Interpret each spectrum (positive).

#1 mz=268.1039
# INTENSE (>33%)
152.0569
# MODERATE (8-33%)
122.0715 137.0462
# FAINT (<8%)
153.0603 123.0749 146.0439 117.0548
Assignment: Ion C10H14N5O4+, likely [M+H]+ of C10H13N5O4; structure open. Likely class: Purine nucleosides. Estimated probability 0.93. RT = 24 s.
Structure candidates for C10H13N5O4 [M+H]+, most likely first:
- 14% 2'-Deoxyguanosine, N=c1nc(O)c2ncn(C3CC(O)C(CO)O3)c2[nH]1
- 86% not listed
Annotated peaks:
- 122.0715 C6H8N3+ (loss of C4H6N2O4)
- 137.0462 C5H5N4O+ (loss of C5H9NO3)
- 152.0569 C5H6N5O+ (loss of C5H8O3)

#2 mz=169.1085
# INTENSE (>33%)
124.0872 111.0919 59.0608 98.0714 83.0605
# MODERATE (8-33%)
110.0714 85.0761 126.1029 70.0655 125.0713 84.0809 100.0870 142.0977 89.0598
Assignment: Ion formula C7H13N4O+; adduct and structure open. Estimated probability 0.96. RT = 434 s.
Annotated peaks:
- 59.0608 C2H7N2+ (loss of C5H6N2O)
- 70.0655 C4H8N+ (loss of C3H5N3O)
- 83.0605 C4H7N2+ (loss of C3H6N2O)
- 84.0809 C5H10N+ (loss of C2H3N3O)
- 85.0761 C4H9N2+ (loss of C3H4N2O)
- 98.0714 C4H8N3+ (loss of C3H5NO)
- 100.0870 C4H10N3+ (loss of C3H3NO)
- 110.0714 C5H8N3+ (loss of C2H5NO)
- 111.0919 C6H11N2+ (loss of CH2N2O)
- 124.0872 C6H10N3+ (loss of CH3NO)
- 125.0713 C6H9N2O+ (loss of CH4N2)
- 126.1029 C6H12N3+ (loss of HNCO)
- 142.0977 C6H12N3O+ (loss of HCN)

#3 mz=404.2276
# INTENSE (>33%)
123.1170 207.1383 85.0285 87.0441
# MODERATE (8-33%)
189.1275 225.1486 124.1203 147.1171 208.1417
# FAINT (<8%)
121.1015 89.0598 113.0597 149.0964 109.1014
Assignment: Ion C19H34NO8+, likely [M+NH4]+ of C19H30O8; structure open. Likely class: Prenol lipids. Estimated probability 0.95. RT = 139 s.
Structure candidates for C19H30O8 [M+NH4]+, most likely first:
- 23% CC(=O)C=C(O)C1=C(C)CC(OC2OC(CO)C(O)C(O)C2O)CC1(C)C
- 8% CC(=O)C=CC12OC1(C)CC(OC1OC(CO)C(O)C(O)C1O)CC2(C)C
- 6% Sonchuionoside C, CC(=O)C=CC1=C(C)C(O)C(OC2OC(CO)C(O)C(O)C2O)CC1(C)C
- 4% Citroside A, CC(=O)C=C=C1C(C)(C)CC(O)CC1(C)OC1OC(CO)C(O)C(O)C1O
- 59% not listed
Annotated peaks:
- 85.0285 C4H5O2+
- 87.0441 C4H7O2+
- 89.0598 C4H9O2+
- 109.1014 C8H13+
- 113.0597 C6H9O2+
- 121.1015 C9H13+
- 123.1170 C9H15+
- 147.1171 C11H15+
- 149.0964 C10H13O+
- 189.1275 C13H17O+
- 207.1383 C13H19O2+ (loss of C6H15NO6)
- 225.1486 C13H21O3+ (loss of C6H13NO5)

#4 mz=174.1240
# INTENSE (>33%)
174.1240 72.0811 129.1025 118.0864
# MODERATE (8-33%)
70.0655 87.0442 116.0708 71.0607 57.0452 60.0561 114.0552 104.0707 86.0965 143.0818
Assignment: Ion C7H16N3O2+, likely [M+H]+ of C7H15N3O2; structure open. Likely class: Carboxylic acids and derivatives. Estimated probability 0.80. RT = 22 s.
Structure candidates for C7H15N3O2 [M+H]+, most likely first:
- 5% CN=C(N)NC(C(=O)O)C(C)C (in silico)
- 4% CN=C(NC)NCCCC(=O)O (in silico)
- 4% NIO, CC(=N)NCCCC(N)C(=O)O
- 87% not listed
Annotated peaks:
- 57.0452 C2H5N2+ (loss of C5H11NO2)
- 70.0655 C4H8N+ (loss of C3H8N2O2)
- 71.0607 C3H7N2+ (loss of C4H9NO2)
- 72.0811 C4H10N+ (loss of C3H6N2O2)
- 86.0965 C5H12N+ (loss of C2H4N2O2)
- 87.0442 C4H7O2+ (loss of C3H9N3)
- 104.0707 C4H10NO2+ (loss of C3H6N2)
- 114.0552 C5H8NO2+ (loss of C2H8N2)
- 116.0708 C5H10NO2+ (loss of C2H6N2)
- 118.0864 C5H12NO2+ (loss of C2H4N2)
- 129.1025 C6H13N2O+ (loss of CH3NO)
- 143.0818 C6H11N2O2+ (loss of CH5N)
- 174.1240 C7H16N3O2+ (precursor)

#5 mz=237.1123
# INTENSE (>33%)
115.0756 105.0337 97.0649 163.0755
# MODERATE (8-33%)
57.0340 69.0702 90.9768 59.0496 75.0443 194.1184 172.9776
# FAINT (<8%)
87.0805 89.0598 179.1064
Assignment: Ion C13H17O4+, likely [M+H]+ of C13H16O4; structure open. Likely class: Benzene and substituted derivatives. Estimated probability 0.95. RT = 247 s.
Annotated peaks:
- 57.0340 C3H5O+ (loss of C10H12O3)
- 59.0496 C3H7O+ (loss of C10H10O3)
- 69.0702 C5H9+ (loss of C8H8O4)
- 75.0443 C3H7O2+ (loss of C10H10O2)
- 87.0805 C5H11O+ (loss of C8H6O3)
- 89.0598 C4H9O2+ (loss of C9H8O2)
- 97.0649 C6H9O+ (loss of C7H8O3)
- 105.0337 C7H5O+ (loss of C6H12O3)
- 115.0756 C6H11O2+ (loss of C7H6O2)
- 163.0755 C10H11O2+ (loss of C3H6O2)
- 179.1064 C11H15O2+ (loss of C2H2O2)

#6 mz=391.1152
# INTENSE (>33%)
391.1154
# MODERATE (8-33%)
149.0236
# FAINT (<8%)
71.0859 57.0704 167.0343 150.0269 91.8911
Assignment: Ion C21H20NaO6+, likely [M+Na]+ of C21H20O6; structure open. Estimated probability 0.90. RT = 235 s.
Structure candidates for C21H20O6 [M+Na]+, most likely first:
- 18% curcumin, COc1cc(C=CC(=O)CC(=O)C=Cc2ccc(O)c(OC)c2)ccc1O
- 82% not listed
Annotated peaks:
- 57.0704 C4H9+
- 71.0859 C5H11+
- 149.0236 C8H5O3+
- 167.0343 C8H7O4+
- 391.1154 C21H20NaO6+ (precursor)

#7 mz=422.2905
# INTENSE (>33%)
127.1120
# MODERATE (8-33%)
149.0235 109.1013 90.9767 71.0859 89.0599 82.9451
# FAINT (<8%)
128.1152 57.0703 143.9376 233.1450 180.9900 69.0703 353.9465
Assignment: Ion formula C24H40NO5+; adduct and structure open. Estimated probability 0.94. RT = 392 s.
Structure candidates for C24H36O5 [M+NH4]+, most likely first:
- 11% CCCCC(CC)COC(=O)c1ccccc1C(=O)OCC(CC)CCC(C)=O (in silico)
- 89% not listed
Annotated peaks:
- 57.0703 C4H9+
- 69.0703 C5H9+
- 71.0859 C5H11+
- 109.1013 C8H13+
- 127.1120 C8H15O+
- 149.0235 C8H5O3+

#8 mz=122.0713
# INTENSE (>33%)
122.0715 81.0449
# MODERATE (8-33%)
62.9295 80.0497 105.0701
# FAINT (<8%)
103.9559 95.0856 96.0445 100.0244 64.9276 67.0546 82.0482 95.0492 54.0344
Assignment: Ion formula C6H8N3+; adduct and structure open. Estimated probability 1.00. RT = 29 s.
Annotated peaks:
- 54.0344 C3H4N+ (loss of C3H4N2)
- 67.0546 C5H7+ (loss of CHN3)
- 80.0497 C5H6N+ (loss of CH2N2)
- 81.0449 C4H5N2+ (loss of C2H3N)
- 122.0715 C6H8N3+ (precursor)

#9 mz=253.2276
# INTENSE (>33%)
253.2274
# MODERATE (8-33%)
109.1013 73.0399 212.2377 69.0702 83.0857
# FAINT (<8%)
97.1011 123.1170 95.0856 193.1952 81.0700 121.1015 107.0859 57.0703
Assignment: Ion formula C15H29N2O+; adduct and structure open. Estimated probability 0.96. RT = 299 s.
Annotated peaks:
- 57.0703 C4H9+ (loss of C11H20N2O)
- 69.0702 C5H9+ (loss of C10H20N2O)
- 73.0399 C2H5N2O+ (loss of C13H24)
- 81.0700 C6H9+ (loss of C9H20N2O)
- 83.0857 C6H11+ (loss of C9H18N2O)
- 95.0856 C7H11+ (loss of C8H18N2O)
- 97.1011 C7H13+ (loss of C8H16N2O)
- 107.0859 C8H11+ (loss of C7H18N2O)
- 109.1013 C8H13+ (loss of C7H16N2O)
- 121.1015 C9H13+ (loss of C6H16N2O)
- 123.1170 C9H15+ (loss of C6H14N2O)
- 193.1952 C14H25+ (loss of CH4N2O)
- 253.2274 C15H29N2O+ (precursor)

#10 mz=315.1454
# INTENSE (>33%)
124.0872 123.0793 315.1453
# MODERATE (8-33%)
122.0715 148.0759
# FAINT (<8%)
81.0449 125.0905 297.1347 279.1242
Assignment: Ion C16H19N4O3+, likely [M+H]+ of C16H18N4O3; structure open. Estimated probability 0.73. RT = 37 s.
Annotated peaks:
- 81.0449 C4H5N2+
- 122.0715 C6H8N3+ (loss of C10H11NO3)
- 123.0793 C6H9N3+•
- 124.0872 C6H10N3+ (loss of C10H9NO3)
- 148.0759 C9H10NO+ (loss of C7H9N3O2)
- 297.1347 C16H17N4O2+ (loss of H2O)
- 315.1453 C16H19N4O3+ (precursor)

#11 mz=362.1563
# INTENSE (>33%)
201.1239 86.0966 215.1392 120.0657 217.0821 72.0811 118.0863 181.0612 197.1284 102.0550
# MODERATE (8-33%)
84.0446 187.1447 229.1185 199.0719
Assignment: Ion C14H24N3O8+, likely [M+H]+ of C14H23N3O8; structure open. Estimated probability 0.98. RT = 30 s.
Annotated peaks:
- 72.0811 C4H10N+
- 84.0446 C4H6NO+
- 86.0966 C5H12N+
- 102.0550 C4H8NO2+
- 118.0863 C5H12NO2+
- 120.0657 C4H10NO3+
- 181.0612 C8H9N2O3+ (loss of C6H15NO5)
- 187.1447 C9H19N2O2+ (loss of C5H5NO6)
- 197.1284 C10H17N2O2+ (loss of C4H7NO6)
- 199.0719 C8H11N2O4+ (loss of C6H13NO4)
- 201.1239 C9H17N2O3+ (loss of C5H7NO5)
- 215.1392 C10H19N2O3+ (loss of C4H5NO5)
- 217.0821 C8H13N2O5+ (loss of C6H11NO3)
- 229.1185 C10H17N2O4+ (loss of C4H7NO4)

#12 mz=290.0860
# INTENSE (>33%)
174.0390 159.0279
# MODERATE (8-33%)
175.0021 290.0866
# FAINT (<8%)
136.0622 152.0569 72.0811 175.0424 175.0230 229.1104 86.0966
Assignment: Ion C10H13N5NaO4+, likely [M+Na]+ of C10H13N5O4; structure open. Likely class: Purine nucleosides. Estimated probability 0.92. RT = 26 s.
Structure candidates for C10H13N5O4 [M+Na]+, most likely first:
- 30% 2'-Deoxyguanosine, N=c1nc(O)c2ncn(C3CC(O)C(CO)O3)c2[nH]1
- 23% Nn1cnc2c(ncn2C2CC(O)C(CO)O2)c1=O
- 3% Nc1nc(=O)c2ncn(C3OC(CO)CC3O)c2[nH]1
- 44% not listed
Annotated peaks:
- 72.0811 C4H10N+
- 136.0622 C5H6N5+ (loss of C5H7NaO4)
- 152.0569 C5H6N5O+ (loss of C5H7NaO3)
- 159.0279 C5H4N4NaO+ (loss of C5H9NO3)
- 174.0390 C5H5N5NaO+ (loss of C5H8O3)
- 290.0866 C10H13N5NaO4+ (precursor)

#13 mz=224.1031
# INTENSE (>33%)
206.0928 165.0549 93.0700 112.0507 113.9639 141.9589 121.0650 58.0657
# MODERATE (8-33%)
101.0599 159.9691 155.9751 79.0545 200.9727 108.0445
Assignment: Ion C10H14N3O3+, likely [M+H]+ of C10H13N3O3; structure open. Estimated probability 0.82. RT = 29 s.
Annotated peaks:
- 58.0657 C3H8N+ (loss of C7H6N2O3)
- 79.0545 C6H7+ (loss of C4H7N3O3)
- 93.0700 C7H9+ (loss of C3H5N3O3)
- 101.0599 C5H9O2+ (loss of C5H5N3O)
- 108.0445 C6H6NO+ (loss of C4H8N2O2)
- 112.0507 C4H6N3O+ (loss of C6H8O2)
- 121.0650 C8H9O+ (loss of C2H5N3O2)
- 165.0549 C9H9O3+ (loss of CH5N3)
- 206.0928 C10H12N3O2+ (loss of H2O)

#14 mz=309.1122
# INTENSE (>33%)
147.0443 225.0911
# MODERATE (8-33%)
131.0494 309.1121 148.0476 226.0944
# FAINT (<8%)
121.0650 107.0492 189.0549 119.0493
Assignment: [M+H]+, C19H16O4, O=C(C=Cc1ccc(O)cc1)CC(=O)C=Cc1ccc(O)cc1, Bisdemethoxycurcumin [level 2] Alternative with the same formula: 5-hydroxy-1,7-bis(4-hydroxyphenyl)hepta-1,4,6-trien-3-one (O=C(C=Cc1ccc(O)cc1)C=C(O)C=Cc1ccc(O)cc1). Compound class: Phenylpropanoids and polyketides / Diarylheptanoids. RT = 275 s.
Annotated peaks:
- 107.0492 C7H7O+
- 119.0493 C8H7O+ (loss of C11H10O3)
- 121.0650 C8H9O+ (loss of C11H8O3)
- 131.0494 C9H7O+ (loss of C10H10O3)
- 147.0443 C9H7O2+ (loss of C10H10O2)
- 189.0549 C11H9O3+ (loss of C8H8O)
- 225.0911 C15H13O2+ (loss of C4H4O2)
- 309.1121 C19H17O4+ (precursor)

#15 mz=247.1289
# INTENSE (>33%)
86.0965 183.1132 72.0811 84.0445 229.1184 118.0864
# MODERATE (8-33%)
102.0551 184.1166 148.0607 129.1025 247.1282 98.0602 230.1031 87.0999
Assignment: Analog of Pyroglutamylvaline (CC(C)C(NC(=O)C1CCC(=O)N1)C(=O)O); mass difference +18.0106, +H2O. Ion formula C10H19N2O5+. Treat the relationship as a lead only. RT = 21 s.
Annotated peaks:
- 72.0811 C4H10N+ (loss of C6H9NO5)
- 84.0445 C4H6NO+ (loss of C6H13NO4)
- 86.0965 C5H12N+ (loss of C5H7NO5)
- 102.0551 C4H8NO2+ (loss of C6H11NO3)
- 118.0864 C5H12NO2+ (loss of C5H7NO3)
- 183.1132 C9H15N2O2+ (loss of CH2O2 + H2O)
- 229.1184 C10H17N2O4+ (loss of H2O)
- 247.1282 C10H19N2O5+ (precursor)

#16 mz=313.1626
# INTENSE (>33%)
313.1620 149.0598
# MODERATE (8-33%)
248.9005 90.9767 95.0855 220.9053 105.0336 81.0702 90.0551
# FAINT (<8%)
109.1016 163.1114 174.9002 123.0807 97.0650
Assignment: Ion C14H26NaO6+, likely [M+Na]+ of C14H26O6; structure open. This ion alone may not settle the call. Estimated probability 0.92. RT = 235 s.
Annotated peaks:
- 81.0702 C6H9+
- 95.0855 C7H11+
- 97.0650 C6H9O+
- 105.0336 C7H5O+
- 109.1016 C8H13+
- 123.0807 C8H11O+ (loss of C6H15NaO5)
- 149.0598 C9H9O2+ (loss of C5H17NaO4)
- 163.1114 C11H15O+ (loss of C3H11NaO5)
- 313.1620 C14H26NaO6+ (precursor)

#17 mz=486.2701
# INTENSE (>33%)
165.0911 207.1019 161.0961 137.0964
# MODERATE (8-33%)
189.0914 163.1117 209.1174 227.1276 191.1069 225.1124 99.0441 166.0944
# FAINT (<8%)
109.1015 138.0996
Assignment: Ion C24H40NO9+, likely [M+NH4]+ of C24H36O9; structure open. Estimated probability 0.91. RT = 242 s.
Annotated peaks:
- 99.0441 C5H7O2+
- 109.1015 C8H13+
- 137.0964 C9H13O+
- 161.0961 C11H13O+
- 163.1117 C11H15O+
- 165.0911 C10H13O2+
- 189.0914 C12H13O2+
- 191.1069 C12H15O2+
- 207.1019 C12H15O3+
- 209.1174 C12H17O3+
- 225.1124 C12H17O4+
- 227.1276 C12H19O4+

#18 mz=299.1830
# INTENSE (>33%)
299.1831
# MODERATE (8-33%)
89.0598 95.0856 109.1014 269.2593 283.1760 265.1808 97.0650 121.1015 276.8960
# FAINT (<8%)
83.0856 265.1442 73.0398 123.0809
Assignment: Ion C14H28NaO5+, likely [M+Na]+ of C14H28O5; structure open. Likely class: Fatty Acyls. This ion alone may not settle the call. Estimated probability 0.90. RT = 259 s.
Annotated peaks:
- 83.0856 C6H11+
- 89.0598 C4H9O2+
- 95.0856 C7H11+
- 97.0650 C6H9O+
- 109.1014 C8H13+ (loss of C6H15NaO5)
- 121.1015 C9H13+ (loss of C5H15NaO5)
- 123.0809 C8H11O+ (loss of C6H17NaO4)
- 299.1831 C14H28NaO5+ (precursor)

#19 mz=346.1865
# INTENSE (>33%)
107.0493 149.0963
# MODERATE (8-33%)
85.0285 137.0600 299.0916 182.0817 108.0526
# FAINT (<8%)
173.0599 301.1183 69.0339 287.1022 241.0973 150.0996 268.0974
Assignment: Ion C16H28NO7+, likely [M+NH4]+ of C16H24O7; structure open. Estimated probability 0.99. RT = 154 s.
Structure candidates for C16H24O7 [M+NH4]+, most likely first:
- 47% Rhododendrin, CC(CCc1ccc(O)cc1)OC1OC(CO)C(O)C(O)C1O
- 22% CC(O)CCc1ccc(OC2OC(CO)C(O)C(O)C2O)cc1
- 4% CC(CCc1ccc(O)cc1)OC1C(O)C(O)OC(CO)C1O
- 3% CC(CCc1ccc(O)cc1)OC1C(O)OC(CO)C(O)C1O
- 24% not listed
Annotated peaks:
- 69.0339 C4H5O+
- 85.0285 C4H5O2+
- 107.0493 C7H7O+
- 137.0600 C8H9O2+
- 149.0963 C10H13O+ (loss of C6H15NO6)
- 173.0599 C11H9O2+ (loss of C5H19NO5)
- 182.0817 C9H12NO3+ (loss of C7H16O4)

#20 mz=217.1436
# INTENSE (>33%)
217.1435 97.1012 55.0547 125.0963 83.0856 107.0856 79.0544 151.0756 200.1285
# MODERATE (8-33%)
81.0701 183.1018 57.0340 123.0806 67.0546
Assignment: Ion formula C11H21O4+; adduct and structure open. Estimated probability 1.00. RT = 158 s.
Annotated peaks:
- 55.0547 C4H7+ (loss of C7H14O4)
- 57.0340 C3H5O+ (loss of C8H16O3)
- 67.0546 C5H7+ (loss of C6H14O4)
- 79.0544 C6H7+ (loss of C5H14O4)
- 81.0701 C6H9+ (loss of C5H12O4)
- 83.0856 C6H11+ (loss of C5H10O4)
- 97.1012 C7H13+ (loss of C4H8O4)
- 107.0856 C8H11+ (loss of C3H10O4)
- 123.0806 C8H11O+ (loss of C3H10O3)
- 125.0963 C8H13O+ (loss of C3H8O3)
- 151.0756 C9H11O2+ (loss of C2H10O2)
- 183.1018 C10H15O3+ (loss of CH6O)
- 217.1435 C11H21O4+ (precursor)

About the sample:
Organism or sample type: Homo sapiens
Instrument: Q Exactive
Study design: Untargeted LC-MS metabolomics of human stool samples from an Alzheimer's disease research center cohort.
This injection: material: stool
Dataset: U19 Stanford ADRC Samples
Accession: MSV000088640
